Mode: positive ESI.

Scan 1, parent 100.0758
large (over 25%): [100.077 [precursor]	72.081 [C4H10N+ (CO lost)]	44.050 [C2H6N+ (C3H4O lost)]	44.013 [CH2NO+ (C4H8 lost)]	41.040 [C3H5+ (C2H5NO lost)]]
medium (5 to 25%): [82.064 [C5H8N+ (H2O lost)]	69.033 [C4H5O+ (CH5N lost)]	58.028 [C2H4NO+ (C3H6 lost)]	56.049 [C3H6N+ (C2H4O lost)]	55.056]
Annotation: Likely formula C5H9NO ([M+H]+, ion C5H10NO+). Retention 2.2 min.

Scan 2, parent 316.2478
large (over 25%): [85.029 [C4H5O2+]]
medium (5 to 25%): [316.249 [precursor]	257.180	155.145	71.086 [C5H11+]	43.054]
small (up to 5%): [298.253	254.096	104.105	81.070 [C6H9+]]
Annotation: [M+H]+ of CAR 10:0, C17H33NO4; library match, given at the level the spectrum supports. Retention 3.7 min.

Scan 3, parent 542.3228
large (over 25%): [542.322 [precursor]	184.073	104.107 [C5H14NO+]]
medium (5 to 25%): [258.111	121.101 [C9H13+]]
small (up to 5%): [455.317]
Annotation: LPC 20:5, C28H48NO7P, [M+H]+; lysophosphatidylcholine by its class-specific fragments. Double-bond position and branching are not determined. Retention 4.2 min.

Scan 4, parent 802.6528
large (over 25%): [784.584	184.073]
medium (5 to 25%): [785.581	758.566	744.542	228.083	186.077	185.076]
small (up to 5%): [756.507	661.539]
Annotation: No annotation. Retention 4.7 min.

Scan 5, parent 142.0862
large (over 25%): [142.085 [precursor]	96.081 [C6H10N+ (CH2O2 lost)]	68.050 [C4H6N+ (C3H6O2 lost)]]
medium (5 to 25%): [116.048	110.057	94.064 [C6H8N+ (CH4O2 lost)]	86.059 [C4H8NO+ (C3H4O lost)]	69.070 [C5H9+ (C2H3NO2 lost)]	56.051	42.034 [C2H4N+ (C5H8O2 lost)]]
Annotation: Likely formula C7H11NO2 ([M+H]+, ion C7H12NO2+). Retention 5.2 min.

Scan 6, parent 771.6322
large (over 25%): [184.073]
medium (5 to 25%): [754.538]
small (up to 5%): [711.467	630.559 [C37H77NO4P+ (C7H11NO2 lost)]	264.201	185.078]
Annotation: Lipid SM 39:2;O2 (C44H87N2O6P, [M+H]+); chains and positions are not fixed. Retention 5.4 min.

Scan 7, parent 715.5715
large (over 25%): [715.568 [precursor]	575.506	184.073]
medium (5 to 25%): [226.174	101.069]
small (up to 5%): [574.493 [C33H69NO4P+ (C7H11NO2 lost)]	309.192	76.076	60.080 [C3H10N+]]
Annotation: [M+H]+ of SM 35:2;O2, C40H79N2O6P (rule-based lipid annotation). Sum composition; the individual chains are not resolved. Retention 5.7 min.

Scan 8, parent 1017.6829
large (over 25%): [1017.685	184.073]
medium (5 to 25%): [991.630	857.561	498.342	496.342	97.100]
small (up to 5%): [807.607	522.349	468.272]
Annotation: Unknown. Retention 6.6 min.

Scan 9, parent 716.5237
large (over 25%): [575.503 [C37H67O4+ (C2H8NO4P lost)]	184.072]
medium (5 to 25%): [576.508]
small (up to 5%): [716.523 [precursor]	337.274 [C21H37O3+]	299.194	147.118 [C11H15+]	133.085	89.059	59.059]
Annotation: The ion is C39H75NO8P+. Retention 8.0 min.

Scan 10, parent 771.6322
large (over 25%): [771.631 [precursor]	184.074]
medium (5 to 25%): [185.079	185.066	86.096 [C5H12N+]]
small (up to 5%): [697.519	630.552	520.276]
Annotation: Lipid SM 39:2;O2 (C44H87N2O6P, [M+H]+); chains and positions are not fixed. Retention 8.1 min.

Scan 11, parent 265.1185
large (over 25%): [130.049 [C5H8NO3+ (C8H9NO lost)]	91.053 [C7H7+ (C6H10N2O4 lost)]	84.044 [C4H6NO+ (C9H11NO3 lost)]]
medium (5 to 25%): [187.121 [C12H15N2+ (CH2O4 lost)]	177.164	147.071	136.037	129.064	85.028 [C4H5O2+ (C9H12N2O2 lost)]	45.034 [C2H5O+]]
Annotation: Phenylacetylglutamine, NC(=O)CCC(NC(=O)Cc1ccccc1)C(=O)O or a close isomer (C13H16N2O4, [M+H]+). Retention 9.4 min.
Structure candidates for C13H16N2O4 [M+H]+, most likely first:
  Phenylacetylglutamine, NC(=O)CCC(NC(=O)Cc1ccccc1)C(=O)O: 0.43
  something else: 0.57

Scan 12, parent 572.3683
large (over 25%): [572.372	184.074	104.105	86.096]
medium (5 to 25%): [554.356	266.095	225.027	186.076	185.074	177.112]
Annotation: No confident match or formula. Retention 9.6 min.

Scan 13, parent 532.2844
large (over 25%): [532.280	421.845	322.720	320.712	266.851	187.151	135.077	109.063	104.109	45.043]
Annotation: Unknown. Retention 10.2 min.

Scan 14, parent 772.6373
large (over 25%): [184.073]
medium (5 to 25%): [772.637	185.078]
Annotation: Unknown. Retention 10.4 min.

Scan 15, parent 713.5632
large (over 25%): [661.331	654.434	184.073	162.955]
medium (5 to 25%): [678.175	677.184	530.432 [C30H61NO4P+ (C10H17NO2 lost)]	490.547	104.105]
small (up to 5%): [656.487]
Annotation: Formula only (level 4): ion C40H78N2O6P+; adduct uncertain. Retention 10.4 min.

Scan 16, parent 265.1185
large (over 25%): [148.085	136.075 [C8H10NO+ (C5H7NO3 lost)]	130.050 [C5H8NO3+ (C8H9NO lost)]	84.043 [C4H6NO+ (C9H11NO3 lost)]]
medium (5 to 25%): [219.112 [C12H15N2O2+ (CH2O2 lost)]	147.076 [C5H11N2O3+ (C8H6O lost)]	114.893	93.070 [C7H9+ (C6H8N2O4 lost)]	91.055 [C7H7+ (C6H10N2O4 lost)]	59.062]
Annotation: Phenylacetylglutamine, NC(=O)CCC(NC(=O)Cc1ccccc1)C(=O)O or a close isomer (C13H16N2O4, [M+H]+). Likely class: Carboxylic acids and derivatives. Retention 12.2 min.
Structure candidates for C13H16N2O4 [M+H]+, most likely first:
  Phenylacetylglutamine, NC(=O)CCC(NC(=O)Cc1ccccc1)C(=O)O: 0.40
  something else: 0.60

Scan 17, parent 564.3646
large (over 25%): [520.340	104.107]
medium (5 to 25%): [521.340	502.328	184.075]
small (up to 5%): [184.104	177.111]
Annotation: Unknown. Retention 12.4 min.

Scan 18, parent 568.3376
large (over 25%): [568.334 [precursor]	550.334	510.363	184.073	104.106 [C5H14NO+]]
medium (5 to 25%): [511.356	496.342	423.237	109.104	101.098]
Annotation: [M+H]+ of LPC 22:6, C30H50NO7P (rule-based lipid annotation). The chain is known only by its carbons and double bonds. Retention 12.5 min.

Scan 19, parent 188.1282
large (over 25%): [188.129 [precursor]	58.066 [C3H8N+ (C6H10O3 lost)]]
medium (5 to 25%): [114.089	72.081 [C4H10N+ (C5H8O3 lost)]]
small (up to 5%): [170.120	144.081]
Annotation: The ion is C9H18NO3+. Retention 17.6 min.

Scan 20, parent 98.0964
large (over 25%): [98.096 [precursor]	70.065 [C4H8N+ (C2H4 lost)]	42.033 [C2H4N+ (C4H8 lost)]]
medium (5 to 25%): [83.073	81.044	79.055	71.025	68.049 [C4H6N+ (C2H6 lost)]	54.033 [C3H4N+ (C3H8 lost)]]
small (up to 5%): [96.083]
Annotation: The ion is C6H12N+. Retention 17.9 min.
Structure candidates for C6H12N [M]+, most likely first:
  1-ethyl-3,4-dihydro-2H-pyrrol-1-ium, CC[N+]1=CCCC1: 0.17
  something else: 0.83

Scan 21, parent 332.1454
large (over 25%): [270.143 [C12H20N3O4+ (CH2O3 lost)]	252.132	234.124 [C12H16N3O2+ (CH6O5 lost)]	204.114 [C11H14N3O+ (C2H8O6 lost)]	170.090	168.113 [C8H14N3O+ (C5H8O6 lost)]	126.102 [C6H12N3+]]
medium (5 to 25%): [138.099	136.088 [C9H12O+•]	97.076 [C5H9N2+]]
Annotation: Likely formula C13H21N3O7 ([M+H]+, ion C13H22N3O7+). Retention 36.9 min.
Structure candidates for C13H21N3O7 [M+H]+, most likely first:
  Cn1cnc(CC(NCC(=O)C(O)C(O)C(O)CO)C(=O)O)c1 (in silico): 0.08
  Cn1cnc(CC(NCC2(O)OC(CO)C(O)C2O)C(=O)O)c1 (in silico): 0.04
  something else: 0.88

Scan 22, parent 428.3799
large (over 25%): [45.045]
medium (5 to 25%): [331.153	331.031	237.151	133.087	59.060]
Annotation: Unknown. Retention 46.9 min.

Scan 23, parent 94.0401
large (over 25%): [94.039 [precursor]	67.029 [C3H3N2+ (HCN lost)]	52.019 [C3H2N+ (CH2N2 lost)]]
medium (5 to 25%): [40.019 [C2H2N+ (C2H2N2 lost)]]
Annotation: Likely formula C4H3N3 ([M+H]+, ion C4H4N3+). Retention 64.6 min.
Structure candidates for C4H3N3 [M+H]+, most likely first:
  1H-imidazole-5-carbonitrile, N#Cc1cnc[nH]1: 0.08
  2-(aminomethylidene)propanedinitrile, N#CC(C#N)=CN: 0.07
  something else: 0.85

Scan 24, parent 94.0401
large (over 25%): [94.040 [precursor]	67.029 [C3H3N2+ (HCN lost)]	40.019 [C2H2N+ (C2H2N2 lost)]]
medium (5 to 25%): [52.018 [C3H2N+ (CH2N2 lost)]]
Annotation: Likely formula C4H3N3 ([M+H]+, ion C4H4N3+). Retention 72.3 min.
Structure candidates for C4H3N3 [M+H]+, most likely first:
  1H-imidazole-5-carbonitrile, N#Cc1cnc[nH]1: 0.08
  2-(aminomethylidene)propanedinitrile, N#CC(C#N)=CN: 0.07
  something else: 0.85

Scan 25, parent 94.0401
large (over 25%): [94.040 [precursor]	67.029 [C3H3N2+ (HCN lost)]	40.018 [C2H2N+ (C2H2N2 lost)]]
medium (5 to 25%): [67.052	52.017 [C3H2N+ (CH2N2 lost)]]
small (up to 5%): [77.037]
Annotation: Likely formula C4H3N3 ([M+H]+, ion C4H4N3+). Retention 74.1 min.
Structure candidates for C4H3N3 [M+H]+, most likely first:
  1H-imidazole-5-carbonitrile, N#Cc1cnc[nH]1: 0.08
  2-(aminomethylidene)propanedinitrile, N#CC(C#N)=CN: 0.07
  something else: 0.85

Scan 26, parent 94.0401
large (over 25%): [94.039 [precursor]	67.029 [C3H3N2+ (HCN lost)]	40.018 [C2H2N+ (C2H2N2 lost)]]
medium (5 to 25%): [52.018 [C3H2N+ (CH2N2 lost)]]
Annotation: Likely formula C4H3N3 ([M+H]+, ion C4H4N3+). Retention 74.2 min.
Structure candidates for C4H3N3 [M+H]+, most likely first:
  1H-imidazole-5-carbonitrile, N#Cc1cnc[nH]1: 0.08
  2-(aminomethylidene)propanedinitrile, N#CC(C#N)=CN: 0.07
  something else: 0.85

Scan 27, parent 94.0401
large (over 25%): [94.040 [precursor]	67.029 [C3H3N2+ (HCN lost)]	40.018 [C2H2N+ (C2H2N2 lost)]]
medium (5 to 25%): [52.018 [C3H2N+ (CH2N2 lost)]]
Annotation: Likely formula C4H3N3 ([M+H]+, ion C4H4N3+). Retention 74.7 min.
Structure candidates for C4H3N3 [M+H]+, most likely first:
  1H-imidazole-5-carbonitrile, N#Cc1cnc[nH]1: 0.08
  2-(aminomethylidene)propanedinitrile, N#CC(C#N)=CN: 0.07
  something else: 0.85

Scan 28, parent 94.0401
large (over 25%): [94.039 [precursor]	67.029 [C3H3N2+ (HCN lost)]	40.019 [C2H2N+ (C2H2N2 lost)]]
medium (5 to 25%): [78.035	66.022	52.018 [C3H2N+ (CH2N2 lost)]]
small (up to 5%): [77.039]
Annotation: Likely formula C4H3N3 ([M+H]+, ion C4H4N3+). Retention 74.7 min.
Structure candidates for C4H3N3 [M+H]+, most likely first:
  1H-imidazole-5-carbonitrile, N#Cc1cnc[nH]1: 0.08
  2-(aminomethylidene)propanedinitrile, N#CC(C#N)=CN: 0.07
  something else: 0.85

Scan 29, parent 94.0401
large (over 25%): [94.040 [precursor]	67.029 [C3H3N2+ (HCN lost)]	52.019 [C3H2N+ (CH2N2 lost)]	40.018 [C2H2N+ (C2H2N2 lost)]]
medium (5 to 25%): [79.040	77.038	73.084]
Annotation: Likely formula C4H3N3 ([M+H]+, ion C4H4N3+). Retention 75.2 min.
Structure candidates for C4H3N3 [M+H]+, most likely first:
  1H-imidazole-5-carbonitrile, N#Cc1cnc[nH]1: 0.08
  2-(aminomethylidene)propanedinitrile, N#CC(C#N)=CN: 0.07
  something else: 0.85

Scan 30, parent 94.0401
large (over 25%): [94.039 [precursor]	67.029 [C3H3N2+ (HCN lost)]	52.018 [C3H2N+ (CH2N2 lost)]]
medium (5 to 25%): [68.036	40.018 [C2H2N+ (C2H2N2 lost)]]
Annotation: Likely formula C4H3N3 ([M+H]+, ion C4H4N3+). Retention 75.2 min.
Structure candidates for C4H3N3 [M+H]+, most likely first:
  1H-imidazole-5-carbonitrile, N#Cc1cnc[nH]1: 0.08
  2-(aminomethylidene)propanedinitrile, N#CC(C#N)=CN: 0.07
  something else: 0.85

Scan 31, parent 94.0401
large (over 25%): [94.039 [precursor]	67.029 [C3H3N2+ (HCN lost)]	40.019 [C2H2N+ (C2H2N2 lost)]]
medium (5 to 25%): [52.018 [C3H2N+ (CH2N2 lost)]]
small (up to 5%): [43.030]
Annotation: Likely formula C4H3N3 ([M+H]+, ion C4H4N3+). Retention 75.7 min.
Structure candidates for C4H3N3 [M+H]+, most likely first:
  1H-imidazole-5-carbonitrile, N#Cc1cnc[nH]1: 0.08
  2-(aminomethylidene)propanedinitrile, N#CC(C#N)=CN: 0.07
  something else: 0.85

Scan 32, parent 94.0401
large (over 25%): [94.040 [precursor]	67.030 [C3H3N2+ (HCN lost)]	40.018 [C2H2N+ (C2H2N2 lost)]]
medium (5 to 25%): [52.019 [C3H2N+ (CH2N2 lost)]]
Annotation: Likely formula C4H3N3 ([M+H]+, ion C4H4N3+). Retention 75.8 min.
Structure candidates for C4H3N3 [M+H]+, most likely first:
  1H-imidazole-5-carbonitrile, N#Cc1cnc[nH]1: 0.08
  2-(aminomethylidene)propanedinitrile, N#CC(C#N)=CN: 0.07
  something else: 0.85

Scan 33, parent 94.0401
large (over 25%): [94.040 [precursor]	67.029 [C3H3N2+ (HCN lost)]	40.018 [C2H2N+ (C2H2N2 lost)]]
medium (5 to 25%): [77.038	52.018 [C3H2N+ (CH2N2 lost)]]
Annotation: Likely formula C4H3N3 ([M+H]+, ion C4H4N3+). Retention 76.3 min.
Structure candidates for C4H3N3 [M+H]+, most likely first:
  1H-imidazole-5-carbonitrile, N#Cc1cnc[nH]1: 0.08
  2-(aminomethylidene)propanedinitrile, N#CC(C#N)=CN: 0.07
  something else: 0.85

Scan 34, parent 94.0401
large (over 25%): [94.040 [precursor]	67.029 [C3H3N2+ (HCN lost)]	52.018 [C3H2N+ (CH2N2 lost)]	40.018 [C2H2N+ (C2H2N2 lost)]]
Annotation: Likely formula C4H3N3 ([M+H]+, ion C4H4N3+). Retention 76.3 min.
Structure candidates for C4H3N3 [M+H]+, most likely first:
  1H-imidazole-5-carbonitrile, N#Cc1cnc[nH]1: 0.08
  2-(aminomethylidene)propanedinitrile, N#CC(C#N)=CN: 0.07
  something else: 0.85

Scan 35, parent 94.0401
large (over 25%): [94.040 [precursor]	67.029 [C3H3N2+ (HCN lost)]	40.018 [C2H2N+ (C2H2N2 lost)]]
medium (5 to 25%): [77.038	74.040]
Annotation: Likely formula C4H3N3 ([M+H]+, ion C4H4N3+). Retention 79.0 min.
Structure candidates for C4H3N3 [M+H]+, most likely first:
  1H-imidazole-5-carbonitrile, N#Cc1cnc[nH]1: 0.08
  2-(aminomethylidene)propanedinitrile, N#CC(C#N)=CN: 0.07
  something else: 0.85

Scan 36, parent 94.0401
large (over 25%): [94.040 [precursor]	67.029 [C3H3N2+ (HCN lost)]]
medium (5 to 25%): [52.019 [C3H2N+ (CH2N2 lost)]	41.026	40.018 [C2H2N+ (C2H2N2 lost)]]
small (up to 5%): [77.038]
Annotation: Likely formula C4H3N3 ([M+H]+, ion C4H4N3+). Retention 79.0 min.
Structure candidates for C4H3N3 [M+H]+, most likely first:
  1H-imidazole-5-carbonitrile, N#Cc1cnc[nH]1: 0.08
  2-(aminomethylidene)propanedinitrile, N#CC(C#N)=CN: 0.07
  something else: 0.85

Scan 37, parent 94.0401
large (over 25%): [94.040 [precursor]	67.029 [C3H3N2+ (HCN lost)]	40.018 [C2H2N+ (C2H2N2 lost)]]
medium (5 to 25%): [52.017 [C3H2N+ (CH2N2 lost)]	43.030]
small (up to 5%): [79.054	67.053]
Annotation: Likely formula C4H3N3 ([M+H]+, ion C4H4N3+). Retention 79.7 min.
Structure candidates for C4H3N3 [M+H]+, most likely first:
  1H-imidazole-5-carbonitrile, N#Cc1cnc[nH]1: 0.08
  2-(aminomethylidene)propanedinitrile, N#CC(C#N)=CN: 0.07
  something else: 0.85

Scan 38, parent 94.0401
large (over 25%): [94.040 [precursor]	67.029 [C3H3N2+ (HCN lost)]	40.018 [C2H2N+ (C2H2N2 lost)]]
medium (5 to 25%): [78.043	53.013 [C2HN2+ (C2H3N lost)]	52.017 [C3H2N+ (CH2N2 lost)]]
Annotation: Likely formula C4H3N3 ([M+H]+, ion C4H4N3+). Retention 79.7 min.
Structure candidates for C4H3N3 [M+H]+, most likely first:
  1H-imidazole-5-carbonitrile, N#Cc1cnc[nH]1: 0.08
  2-(aminomethylidene)propanedinitrile, N#CC(C#N)=CN: 0.07
  something else: 0.85

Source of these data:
Source: Homo sapiens
Instrument: 6545 Q-TOF LC/MS
Dose: 10 uL injection
Study: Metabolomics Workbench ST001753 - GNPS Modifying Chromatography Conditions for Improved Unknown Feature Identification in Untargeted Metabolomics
